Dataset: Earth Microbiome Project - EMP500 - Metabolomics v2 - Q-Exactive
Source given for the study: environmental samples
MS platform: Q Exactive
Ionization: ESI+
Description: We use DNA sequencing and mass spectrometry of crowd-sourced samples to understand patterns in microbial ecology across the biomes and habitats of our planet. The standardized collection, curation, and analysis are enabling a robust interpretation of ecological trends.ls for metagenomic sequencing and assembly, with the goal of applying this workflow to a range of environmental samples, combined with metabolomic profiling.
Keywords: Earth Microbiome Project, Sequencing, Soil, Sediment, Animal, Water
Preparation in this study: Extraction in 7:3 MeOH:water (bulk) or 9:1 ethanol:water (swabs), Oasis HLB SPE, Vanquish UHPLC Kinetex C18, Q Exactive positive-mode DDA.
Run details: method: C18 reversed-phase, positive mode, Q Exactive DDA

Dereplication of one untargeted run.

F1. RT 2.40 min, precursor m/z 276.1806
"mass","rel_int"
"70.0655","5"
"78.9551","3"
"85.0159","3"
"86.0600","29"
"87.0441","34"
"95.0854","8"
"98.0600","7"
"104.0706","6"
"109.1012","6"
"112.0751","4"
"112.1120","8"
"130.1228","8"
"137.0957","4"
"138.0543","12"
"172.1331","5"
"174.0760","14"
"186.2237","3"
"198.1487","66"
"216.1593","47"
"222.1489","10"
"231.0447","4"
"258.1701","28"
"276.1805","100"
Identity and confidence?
Ion C13H26NO5+, likely [M+H]+ of C13H25NO5; structure open. Likely class: Carboxylic acids and derivatives.
Possible structures for C13H25NO5 [M+H]+ (probability): CCCCCC(O)C(CC(=O)O)NCCCC(=O)O (in silico) (0.11) | other (0.89)
Peak formulas, by exact mass: 276.1805 C13H26NO5+ precursor | 258.1701 C13H24NO4+ (loss of H2O) | 222.1489 C13H20NO2+ (loss of 3 H2O) | 216.1593 C11H22NO3+ (loss of C2H4O2) | 198.1487 C11H20NO2+ (loss of C2H6O3) | 174.0760 C7H12NO4+ (loss of C6H14O) | 172.1331 C9H18NO2+ (loss of C4H8O3) | 138.0543 C7H8NO2+ (loss of C6H18O3) | 137.0957 C9H13O+ (loss of C4H13NO4) | 130.1228 C7H16NO+ (loss of C6H10O4) | 112.1120 C7H14N+ (loss of C6H12O5) | 112.0751 C6H10NO+ (loss of C7H16O4) | 109.1012 C8H13+ (loss of C5H13NO5) | 104.0706 C4H10NO2+ (loss of C9H16O3) | 98.0600 C5H8NO+ (loss of C8H18O4) | 95.0854 C7H11+ (loss of C6H15NO5) | 87.0441 C4H7O2+ (loss of C9H19NO3) | 86.0600 C4H8NO+ (loss of C9H18O4) | 70.0655 C4H8N+

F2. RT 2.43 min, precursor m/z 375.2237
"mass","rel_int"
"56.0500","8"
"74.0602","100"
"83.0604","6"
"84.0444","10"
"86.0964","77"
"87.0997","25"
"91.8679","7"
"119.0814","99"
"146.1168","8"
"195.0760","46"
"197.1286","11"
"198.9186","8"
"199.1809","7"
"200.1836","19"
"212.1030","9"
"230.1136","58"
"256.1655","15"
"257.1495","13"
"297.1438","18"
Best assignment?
Ion formula C16H31N4O6+; adduct and structure open. This ion alone may not settle the call.
Peak formulas, by exact mass: 297.1438 C14H21N2O5+ (loss of C2H10N2O) | 257.1495 C12H21N2O4+ (loss of C4H10N2O2) | 256.1655 C12H22N3O3+ (loss of C4H9NO3) | 230.1136 C9H16N3O4+ (loss of C7H15NO2) | 212.1030 C9H14N3O3+ (loss of C7H17NO3) | 199.1809 C11H23N2O+ (loss of C5H8N2O5) | 197.1286 C10H17N2O2+ (loss of C6H14N2O4) | 195.0760 C9H11N2O3+ (loss of C7H20N2O3) | 146.1168 C7H16NO2+ | 119.0814 C4H11N2O2+ | 86.0964 C5H12N+ | 84.0444 C4H6NO+ | 83.0604 C4H7N2+ | 74.0602 C3H8NO+ | 56.0500 C3H6N+

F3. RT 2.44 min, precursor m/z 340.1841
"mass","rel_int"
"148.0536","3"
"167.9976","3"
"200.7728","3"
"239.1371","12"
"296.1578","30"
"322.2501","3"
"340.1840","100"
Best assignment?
Ion C14H27N3NaO5+, likely [M+Na]+ of C14H27N3O5; structure open. Likely class: Polypeptides.
Possible structures for C14H27N3O5 [M+Na]+ (probability): COC(=O)C(CC(C)C)NC(=O)C(C)NC(=O)C(N)C(C)O (in silico) (0.12) | CCC(C)C(NC(=O)C(C)NC(=O)C(N)C(C)O)C(=O)OC (in silico) (0.04) | other (0.84)
Peak formulas, by exact mass: 340.1840 C14H27N3NaO5+ precursor | 296.1578 C12H23N3NaO4+ (loss of C2H4O) | 239.1371 C10H20N2NaO3+ (loss of C4H7NO2)
